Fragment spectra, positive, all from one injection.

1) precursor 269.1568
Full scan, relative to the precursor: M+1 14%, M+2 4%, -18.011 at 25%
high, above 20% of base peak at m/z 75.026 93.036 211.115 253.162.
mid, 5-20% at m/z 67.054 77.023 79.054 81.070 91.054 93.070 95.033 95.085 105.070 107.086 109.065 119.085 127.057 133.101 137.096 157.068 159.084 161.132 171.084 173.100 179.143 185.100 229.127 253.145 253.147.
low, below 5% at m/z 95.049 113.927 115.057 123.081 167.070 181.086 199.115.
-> Level 4: C15H25O2S+. Retention time: 6.8 min. CE 35.
Peak assignments: 67.054 C5H7+ | 75.026 C3H7S+ | 79.054 C6H7+ | 81.070 C6H9+ | 91.054 C7H7+ | 93.036 C3H9OS+ | 93.070 C7H9+ | 95.085 C7H11+ | 105.070 C8H9+ | 107.086 C8H11+ | 109.065 C7H9O+ | 115.057 C6H11S+ | 119.085 C9H11+ | 123.081 C8H11O+ | 127.057 C7H11S+ | 133.101 C10H13+ | 137.096 C9H13O+ | 157.068 C8H13OS+ | 159.084 C8H15OS+ | 161.132 C12H17+ | 171.084 C9H15OS+ (C6H10O lost) | 173.100 C9H17OS+ (C6H8O lost) | 179.143 C12H19O+ (C3H6OS lost) | 185.100 C10H17OS+ (C5H8O lost) | 199.115 C11H19OS+ (C4H6O lost) | 211.115 C12H19OS+ (C3H6O lost)

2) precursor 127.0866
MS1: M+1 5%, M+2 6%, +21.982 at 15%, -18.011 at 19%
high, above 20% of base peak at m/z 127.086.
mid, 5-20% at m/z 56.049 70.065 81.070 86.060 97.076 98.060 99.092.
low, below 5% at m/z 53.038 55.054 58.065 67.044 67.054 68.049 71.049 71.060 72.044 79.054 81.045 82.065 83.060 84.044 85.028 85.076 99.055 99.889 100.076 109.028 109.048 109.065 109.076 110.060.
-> Composition C6H11N2O+; not identified further. Retention time: 6.8 min. CE 35.
Peak assignments: 53.038 C4H5+ (C2H6N2O lost) | 55.054 C4H7+ (C2H4N2O lost) | 56.049 C3H6N+ (C3H5NO lost) | 58.065 C3H8N+ (C3H3NO lost) | 67.054 C5H7+ (CH4N2O lost) | 68.049 C4H6N+ (C2H5NO lost) | 70.065 C4H8N+ (C2H3NO lost) | 71.049 C4H7O+ (C2H4N2 lost) | 71.060 C3H7N2+ (C3H4O lost) | 72.044 C3H6NO+ (C3H5N lost) | 81.045 C4H5N2+ (C2H6O lost) | 82.065 C5H8N+ (CH3NO lost) | 83.060 C4H7N2+ (C2H4O lost) | 84.044 C4H6NO+ (C2H5N lost) | 85.076 C4H9N2+ (C2H2O lost) | 86.060 C4H8NO+ (C2H3N lost) | 97.076 C5H9N2+ (CH2O lost) | 98.060 C5H8NO+ (CH3N lost) | 99.055 C4H7N2O+ (C2H4 lost) | 99.092 C5H11N2+ (CO lost) | 100.076 C5H10NO+ (HCN lost) | 109.076 C6H9N2+ (H2O lost) | 110.060 C6H8NO+ (NH3 lost) | 127.086 precursor

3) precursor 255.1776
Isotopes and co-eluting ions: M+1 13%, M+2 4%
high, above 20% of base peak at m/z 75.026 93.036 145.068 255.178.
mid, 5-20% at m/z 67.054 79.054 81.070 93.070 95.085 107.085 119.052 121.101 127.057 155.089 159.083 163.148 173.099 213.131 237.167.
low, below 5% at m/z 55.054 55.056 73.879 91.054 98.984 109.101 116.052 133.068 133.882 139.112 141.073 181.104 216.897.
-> The ion is best explained as C15H27OS+. Retention time: 6.7 min. CE 35.
Peak assignments: 67.054 C5H7+ | 75.026 C3H7S+ | 79.054 C6H7+ | 81.070 C6H9+ | 91.054 C7H7+ | 93.036 C3H9OS+ | 93.070 C7H9+ | 95.085 C7H11+ | 107.085 C8H11+ | 109.101 C8H13+ | 119.052 C5H11OS+ | 121.101 C9H13+ | 127.057 C7H11S+ | 133.068 C6H13OS+ | 139.112 C9H15O+ | 141.073 C8H13S+ | 145.068 C7H13OS+ | 155.089 C9H15S+ | 159.083 C8H15OS+ (C7H12 lost) | 163.148 C12H19+ (C3H8OS lost) | 173.099 C9H17OS+ (C6H10 lost) | 213.131 C12H21OS+ (C3H6 lost) | 237.167 C15H25S+ (H2O lost) | 255.178 precursor

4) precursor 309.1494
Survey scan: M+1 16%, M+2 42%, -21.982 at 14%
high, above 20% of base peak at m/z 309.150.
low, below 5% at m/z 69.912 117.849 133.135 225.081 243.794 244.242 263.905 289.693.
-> Unassigned. Retention time: 6.8 min. CE 35.

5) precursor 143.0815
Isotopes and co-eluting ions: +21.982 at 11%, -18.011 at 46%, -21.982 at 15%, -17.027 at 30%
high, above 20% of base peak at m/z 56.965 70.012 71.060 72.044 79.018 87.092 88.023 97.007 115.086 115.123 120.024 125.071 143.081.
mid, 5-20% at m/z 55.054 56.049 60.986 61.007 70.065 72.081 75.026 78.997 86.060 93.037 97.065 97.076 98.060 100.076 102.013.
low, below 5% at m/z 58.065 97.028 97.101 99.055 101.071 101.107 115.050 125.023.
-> Composition C6H11N2O2+; not identified further. Retention time: 6.7 min. CE 35.
Peak assignments: 55.054 C4H7+ (C2H4N2O2 lost) | 56.049 C3H6N+ (C3H5NO2 lost) | 58.065 C3H8N+ (C3H3NO2 lost) | 70.065 C4H8N+ (C2H3NO2 lost) | 71.060 C3H7N2+ (C3H4O2 lost) | 72.044 C3H6NO+ (C3H5NO lost) | 72.081 C4H10N+ (C2HNO2 lost) | 79.018 C5H3O+ (CH8N2O lost) | 86.060 C4H8NO+ (C2H3NO lost) | 87.092 C4H11N2+ (C2O2 lost) | 97.076 C5H9N2+ (CH2O2 lost) | 98.060 C5H8NO+ (CH3NO lost) | 99.055 C4H7N2O+ (C2H4O lost) | 100.076 C5H10NO+ (HNCO lost) | 101.071 C4H9N2O+ (C2H2O lost) | 115.050 C4H7N2O2+ (C2H4 lost) | 115.086 C5H11N2O+ (CO lost) | 125.071 C6H9N2O+ (H2O lost) | 143.081 precursor
Ranked candidates for C6H10N2O2 [M+H]+: 35% piperazine-1,4-dicarbaldehyde, O=CN1CCN(C=O)CC1 | 12% 2-methyl-3-oxopiperazine-1-carbaldehyde, CC1C(=O)NCCN1C=O | 6% Cyclo(-Ala-Ala), CC1NC(=O)C(C)NC1=O | 47% something else

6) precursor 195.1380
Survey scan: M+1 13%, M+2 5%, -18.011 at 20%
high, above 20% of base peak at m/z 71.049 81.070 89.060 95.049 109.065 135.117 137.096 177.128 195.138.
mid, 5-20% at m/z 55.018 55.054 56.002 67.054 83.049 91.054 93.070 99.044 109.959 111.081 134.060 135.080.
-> Composition C12H19O2+; not identified further. Retention time: 6.7 min. CE 35.
Peak assignments: 55.018 C3H3O+ | 55.054 C4H7+ | 67.054 C5H7+ | 71.049 C4H7O+ | 81.070 C6H9+ | 83.049 C5H7O+ | 91.054 C7H7+ | 93.070 C7H9+ | 95.049 C6H7O+ | 99.044 C5H7O2+ (C7H12 lost) | 109.065 C7H9O+ (C5H10O lost) | 111.081 C7H11O+ (C5H8O lost) | 135.080 C9H11O+ (C3H8O lost) | 135.117 C10H15+ (C2H4O2 lost) | 137.096 C9H13O+ (C3H6O lost) | 177.128 C12H17O+ (H2O lost) | 195.138 precursor

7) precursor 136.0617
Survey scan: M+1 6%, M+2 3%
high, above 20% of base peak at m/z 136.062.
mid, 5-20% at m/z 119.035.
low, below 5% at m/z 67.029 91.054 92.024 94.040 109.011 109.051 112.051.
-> Putatively Adenine (C5H5N5, [M+H]+): Nc1ncnc2[nH]cnc12. Class: Organoheterocyclic compounds / Imidazopyrimidines. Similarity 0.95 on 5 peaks. Retention time: 6.7 min. CE 35.
Peak assignments: 67.029 C3H3N2+ (C2H3N3 lost) | 92.024 C4H2N3+ (CH4N2 lost) | 94.040 C4H4N3+ (CH2N2 lost) | 109.051 C4H5N4+ (HCN lost) | 119.035 C5H3N4+ (NH3 lost) | 136.062 precursor

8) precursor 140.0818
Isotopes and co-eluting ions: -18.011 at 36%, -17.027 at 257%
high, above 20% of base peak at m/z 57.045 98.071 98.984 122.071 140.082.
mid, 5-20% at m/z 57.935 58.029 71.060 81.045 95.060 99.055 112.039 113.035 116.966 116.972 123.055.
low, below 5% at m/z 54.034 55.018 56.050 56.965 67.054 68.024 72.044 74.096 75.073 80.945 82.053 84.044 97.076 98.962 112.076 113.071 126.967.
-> Ion C6H10N3O+, likely [M+H]+ of C6H9N3O; structure open. Likely class: Organonitrogen compounds. Retention time: 6.7 min. CE 35.
Peak assignments: 56.050 C3H6N+ (C3H4N2O lost) | 57.045 C2H5N2+ (C4H5NO lost) | 58.029 C2H4NO+ (C4H6N2 lost) | 71.060 C3H7N2+ (C3H3NO lost) | 81.045 C4H5N2+ (C2H5NO lost) | 95.060 C5H7N2+ (CH3NO lost) | 98.071 C4H8N3+ (C2H2O lost) | 99.055 C4H7N2O+ (C2H3N lost) | 122.071 C6H8N3+ (H2O lost) | 123.055 C6H7N2O+ (NH3 lost) | 140.082 precursor
Ranked candidates: 6% N-(3-methyl-1H-imidazol-3-ium-5-yl)acetamide, CC(=O)Nc1c[n+](C)c[nH]1 as [M+H]+ | 6% N-(1-methylpyrazol-4-yl)acetamide, CC(=O)Nc1cnn(C)c1 as [M+H]+ | 88% something else

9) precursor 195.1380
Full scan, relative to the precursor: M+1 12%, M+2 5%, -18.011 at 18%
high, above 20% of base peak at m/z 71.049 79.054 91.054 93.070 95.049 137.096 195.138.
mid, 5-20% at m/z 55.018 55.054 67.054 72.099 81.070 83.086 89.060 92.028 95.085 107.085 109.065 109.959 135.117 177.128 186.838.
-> Composition C12H19O2+; not identified further. Retention time: 6.8 min. CE 35.
Peak assignments: 55.018 C3H3O+ | 55.054 C4H7+ | 67.054 C5H7+ | 71.049 C4H7O+ | 79.054 C6H7+ | 81.070 C6H9+ | 83.086 C6H11+ | 91.054 C7H7+ | 93.070 C7H9+ | 95.049 C6H7O+ | 95.085 C7H11+ | 107.085 C8H11+ (C4H8O2 lost) | 109.065 C7H9O+ (C5H10O lost) | 135.117 C10H15+ (C2H4O2 lost) | 137.096 C9H13O+ (C3H6O lost) | 177.128 C12H17O+ (H2O lost) | 195.138 precursor

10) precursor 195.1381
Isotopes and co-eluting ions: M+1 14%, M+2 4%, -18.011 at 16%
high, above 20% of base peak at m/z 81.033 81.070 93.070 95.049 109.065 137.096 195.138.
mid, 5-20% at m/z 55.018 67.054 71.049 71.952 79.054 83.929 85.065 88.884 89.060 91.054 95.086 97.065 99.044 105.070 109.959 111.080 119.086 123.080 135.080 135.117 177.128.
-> Composition C12H19O2+; not identified further. Retention time: 6.7 min. CE 35.
Peak assignments: 55.018 C3H3O+ | 67.054 C5H7+ | 71.049 C4H7O+ | 79.054 C6H7+ | 81.033 C5H5O+ | 81.070 C6H9+ | 85.065 C5H9O+ | 91.054 C7H7+ | 93.070 C7H9+ | 95.049 C6H7O+ | 95.086 C7H11+ | 97.065 C6H9O+ (C6H10O lost) | 99.044 C5H7O2+ (C7H12 lost) | 105.070 C8H9+ (C4H10O2 lost) | 109.065 C7H9O+ (C5H10O lost) | 111.080 C7H11O+ (C5H8O lost) | 119.086 C9H11+ (C3H8O2 lost) | 123.080 C8H11O+ (C4H8O lost) | 135.080 C9H11O+ (C3H8O lost) | 135.117 C10H15+ (C2H4O2 lost) | 137.096 C9H13O+ (C3H6O lost) | 177.128 C12H17O+ (H2O lost) | 195.138 precursor

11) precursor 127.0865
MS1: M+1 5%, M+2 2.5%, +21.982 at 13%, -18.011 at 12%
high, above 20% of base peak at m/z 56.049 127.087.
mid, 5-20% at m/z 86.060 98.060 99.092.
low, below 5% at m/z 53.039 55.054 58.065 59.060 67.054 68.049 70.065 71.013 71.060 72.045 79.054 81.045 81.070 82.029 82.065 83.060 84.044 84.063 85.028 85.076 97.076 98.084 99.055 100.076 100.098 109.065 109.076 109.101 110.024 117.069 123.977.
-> Composition C6H11N2O+; not identified further. Retention time: 6.7 min. CE 35.
Peak assignments: 53.039 C4H5+ (C2H6N2O lost) | 55.054 C4H7+ (C2H4N2O lost) | 56.049 C3H6N+ (C3H5NO lost) | 58.065 C3H8N+ (C3H3NO lost) | 59.060 C2H7N2+ (C4H4O lost) | 67.054 C5H7+ (CH4N2O lost) | 68.049 C4H6N+ (C2H5NO lost) | 70.065 C4H8N+ (C2H3NO lost) | 71.060 C3H7N2+ (C3H4O lost) | 72.045 C3H6NO+ (C3H5N lost) | 81.045 C4H5N2+ (C2H6O lost) | 82.029 C4H4NO+ (C2H7N lost) | 82.065 C5H8N+ (CH3NO lost) | 83.060 C4H7N2+ (C2H4O lost) | 84.044 C4H6NO+ (C2H5N lost) | 85.076 C4H9N2+ (C2H2O lost) | 86.060 C4H8NO+ (C2H3N lost) | 97.076 C5H9N2+ (CH2O lost) | 98.060 C5H8NO+ (CH3N lost) | 99.055 C4H7N2O+ (C2H4 lost) | 99.092 C5H11N2+ (CO lost) | 100.076 C5H10NO+ (HCN lost) | 109.076 C6H9N2+ (H2O lost) | 127.087 precursor

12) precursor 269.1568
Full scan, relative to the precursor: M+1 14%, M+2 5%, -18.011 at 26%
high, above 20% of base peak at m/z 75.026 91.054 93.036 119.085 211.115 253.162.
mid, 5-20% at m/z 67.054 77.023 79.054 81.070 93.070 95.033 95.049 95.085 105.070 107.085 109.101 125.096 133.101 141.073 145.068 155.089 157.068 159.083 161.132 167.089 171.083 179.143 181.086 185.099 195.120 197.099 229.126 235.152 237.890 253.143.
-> Formula only (level 4): ion C15H25O2S+; adduct uncertain. Retention time: 6.7 min. CE 35.
Peak assignments: 67.054 C5H7+ | 75.026 C3H7S+ | 79.054 C6H7+ | 81.070 C6H9+ | 91.054 C7H7+ | 93.036 C3H9OS+ | 93.070 C7H9+ | 95.049 C6H7O+ | 95.085 C7H11+ | 105.070 C8H9+ | 107.085 C8H11+ | 109.101 C8H13+ | 119.085 C9H11+ | 125.096 C8H13O+ | 133.101 C10H13+ | 141.073 C8H13S+ | 145.068 C7H13OS+ | 155.089 C9H15S+ | 157.068 C8H13OS+ | 159.083 C8H15OS+ | 161.132 C12H17+ | 167.089 C10H15S+ | 171.083 C9H15OS+ (C6H10O lost) | 179.143 C12H19O+ (C3H6OS lost) | 185.099 C10H17OS+ (C5H8O lost) | 195.120 C12H19S+ (C3H6O2 lost) | 197.099 C11H17OS+ (C4H8O lost) | 211.115 C12H19OS+ (C3H6O lost) | 229.126 C12H21O2S+ (C3H4 lost)

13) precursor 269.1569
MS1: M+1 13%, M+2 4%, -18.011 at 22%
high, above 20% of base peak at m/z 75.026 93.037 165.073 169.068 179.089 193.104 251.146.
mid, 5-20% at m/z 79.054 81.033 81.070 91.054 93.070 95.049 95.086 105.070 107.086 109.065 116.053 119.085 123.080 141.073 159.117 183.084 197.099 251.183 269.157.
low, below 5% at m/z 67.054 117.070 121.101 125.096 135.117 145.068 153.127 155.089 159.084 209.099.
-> Formula only (level 4): ion C15H25O2S+; adduct uncertain. Retention time: 6.8 min. CE 35.
Peak assignments: 67.054 C5H7+ | 75.026 C3H7S+ | 79.054 C6H7+ | 81.033 C5H5O+ | 81.070 C6H9+ | 91.054 C7H7+ | 93.037 C3H9OS+ | 93.070 C7H9+ | 95.049 C6H7O+ | 95.086 C7H11+ | 105.070 C8H9+ | 107.086 C8H11+ | 109.065 C7H9O+ | 117.070 C9H9+ | 119.085 C9H11+ | 123.080 C8H11O+ | 141.073 C8H13S+ | 159.084 C8H15OS+ | 159.117 C12H15+ | 165.073 C10H13S+ | 169.068 C9H13OS+ | 179.089 C11H15S+ (C4H10O2 lost) | 183.084 C10H15OS+ (C5H10O lost) | 193.104 C12H17S+ (C3H8O2 lost) | 197.099 C11H17OS+ (C4H8O lost) | 209.099 C12H17OS+ (C3H8O lost) | 251.146 C15H23OS+ (H2O lost) | 269.157 precursor

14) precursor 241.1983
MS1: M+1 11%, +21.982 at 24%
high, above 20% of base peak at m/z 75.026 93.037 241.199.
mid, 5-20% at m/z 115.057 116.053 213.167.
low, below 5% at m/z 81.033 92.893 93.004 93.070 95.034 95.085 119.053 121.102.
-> Not annotated. Retention time: 6.8 min. CE 35.

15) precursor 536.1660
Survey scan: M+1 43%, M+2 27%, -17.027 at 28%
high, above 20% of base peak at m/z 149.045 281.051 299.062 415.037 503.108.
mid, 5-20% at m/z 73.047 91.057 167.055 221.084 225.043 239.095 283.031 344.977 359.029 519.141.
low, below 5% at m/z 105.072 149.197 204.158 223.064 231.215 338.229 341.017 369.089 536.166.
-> Not annotated. Retention time: 6.7 min. CE 35.

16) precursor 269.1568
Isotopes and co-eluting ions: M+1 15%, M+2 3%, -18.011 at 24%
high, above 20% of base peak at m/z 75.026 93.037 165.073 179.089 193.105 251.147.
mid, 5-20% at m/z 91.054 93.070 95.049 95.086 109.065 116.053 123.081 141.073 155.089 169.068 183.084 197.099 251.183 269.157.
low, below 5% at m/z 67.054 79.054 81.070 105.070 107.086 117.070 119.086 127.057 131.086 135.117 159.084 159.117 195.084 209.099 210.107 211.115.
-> Level 4: C15H25O2S+. Retention time: 6.7 min. CE 35.
Peak assignments: 67.054 C5H7+ | 75.026 C3H7S+ | 79.054 C6H7+ | 81.070 C6H9+ | 91.054 C7H7+ | 93.037 C3H9OS+ | 93.070 C7H9+ | 95.049 C6H7O+ | 95.086 C7H11+ | 105.070 C8H9+ | 109.065 C7H9O+ | 117.070 C9H9+ | 119.086 C9H11+ | 123.081 C8H11O+ | 127.057 C7H11S+ | 141.073 C8H13S+ | 155.089 C9H15S+ | 159.084 C8H15OS+ | 159.117 C12H15+ | 165.073 C10H13S+ | 169.068 C9H13OS+ | 179.089 C11H15S+ (C4H10O2 lost) | 183.084 C10H15OS+ (C5H10O lost) | 193.105 C12H17S+ (C3H8O2 lost) | 195.084 C11H15OS+ (C4H10O lost) | 197.099 C11H17OS+ (C4H8O lost) | 251.147 C15H23OS+ (H2O lost) | 269.157 precursor

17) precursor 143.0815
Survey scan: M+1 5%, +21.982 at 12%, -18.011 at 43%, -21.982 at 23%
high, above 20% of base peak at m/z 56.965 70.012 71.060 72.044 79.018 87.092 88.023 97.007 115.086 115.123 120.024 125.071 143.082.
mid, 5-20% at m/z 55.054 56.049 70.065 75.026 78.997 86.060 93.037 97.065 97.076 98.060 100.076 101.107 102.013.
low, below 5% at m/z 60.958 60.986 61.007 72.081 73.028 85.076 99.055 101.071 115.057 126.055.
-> Composition C6H11N2O2+; not identified further. Retention time: 6.8 min. CE 35.
Peak assignments: 55.054 C4H7+ (C2H4N2O2 lost) | 56.049 C3H6N+ (C3H5NO2 lost) | 70.065 C4H8N+ (C2H3NO2 lost) | 71.060 C3H7N2+ (C3H4O2 lost) | 72.044 C3H6NO+ (C3H5NO lost) | 72.081 C4H10N+ (C2HNO2 lost) | 73.028 C3H5O2+ (C3H6N2 lost) | 79.018 C5H3O+ (CH8N2O lost) | 86.060 C4H8NO+ (C2H3NO lost) | 87.092 C4H11N2+ (C2O2 lost) | 97.076 C5H9N2+ (CH2O2 lost) | 98.060 C5H8NO+ (CH3NO lost) | 99.055 C4H7N2O+ (C2H4O lost) | 100.076 C5H10NO+ (HNCO lost) | 101.071 C4H9N2O+ (C2H2O lost) | 115.086 C5H11N2O+ (CO lost) | 125.071 C6H9N2O+ (H2O lost) | 126.055 C6H8NO2+ (NH3 lost) | 143.082 precursor

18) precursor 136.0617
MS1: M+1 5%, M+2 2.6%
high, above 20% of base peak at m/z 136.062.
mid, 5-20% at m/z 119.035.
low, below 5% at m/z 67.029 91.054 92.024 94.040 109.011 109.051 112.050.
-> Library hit: Adenine; C5H5N5; [M+H]+; n1cnc(N)c2nc[nH]c12. No standard was run, so an isomer is possible. Class: Organoheterocyclic compounds > Imidazopyrimidines. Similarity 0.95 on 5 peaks. Retention time: 6.7 min. CE 35.
Peak assignments: 67.029 C3H3N2+ (C2H3N3 lost) | 92.024 C4H2N3+ (CH4N2 lost) | 94.040 C4H4N3+ (CH2N2 lost) | 109.051 C4H5N4+ (HCN lost) | 119.035 C5H3N4+ (NH3 lost) | 136.062 precursor

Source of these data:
Organism or sample type: Homo sapiens
Mass spectrometer: Thermo Orbitrap Fusion Lumos Tribrid
Study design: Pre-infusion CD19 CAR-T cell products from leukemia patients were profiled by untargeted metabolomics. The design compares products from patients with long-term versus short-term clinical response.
Clinical group: leukemia
Material: pre-infusion CD19 CAR-T cells
Method: reversed-phase positive mode
Sample: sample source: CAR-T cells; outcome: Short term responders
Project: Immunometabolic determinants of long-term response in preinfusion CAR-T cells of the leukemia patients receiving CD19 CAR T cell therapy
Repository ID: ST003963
